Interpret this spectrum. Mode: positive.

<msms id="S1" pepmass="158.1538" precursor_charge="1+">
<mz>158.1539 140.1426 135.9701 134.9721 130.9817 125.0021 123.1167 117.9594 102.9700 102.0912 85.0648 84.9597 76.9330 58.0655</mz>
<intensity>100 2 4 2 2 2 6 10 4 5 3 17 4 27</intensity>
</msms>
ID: Ion C9H20NO+, likely [M+H]+ of C9H19NO; structure open. Confidence 0.94. RT 0.3 min.
Annotated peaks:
58.0655: C3H8N+ (C6H12O lost)
85.0648: C5H9O+ (C4H11N lost)
102.0912: C5H12NO+ (C4H8 lost)
123.1167: C9H15+ (H2O + NH3 lost)
140.1426: C9H18N+ (H2O lost)
158.1539: C9H20NO+ (precursor)
Chance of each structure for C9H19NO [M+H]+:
2,2,6,6-Tetramethyl-4-piperidinol, CC1(C)CC(O)CC(C)(C)N1 (43%)
6-ethyl-2,2-dimethylpiperidin-4-ol, CCC1CC(O)CC(C)(C)N1 (4%)
3-amino-3,5,5-trimethylcyclohexan-1-ol, CC1(C)CC(O)CC(C)(N)C1 (4%)
2,2,4,6-tetramethylpiperidin-4-ol, CC1CC(C)(O)CC(C)(C)N1 (4%)
other (45%)

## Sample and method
Acquired on: Q Exactive
Run type: blank
Method: C18 positive mode Q Exactive
Data set: ONR Primary - Human-Plasma
Keywords: GNPS, metabolomics, sleep, humans
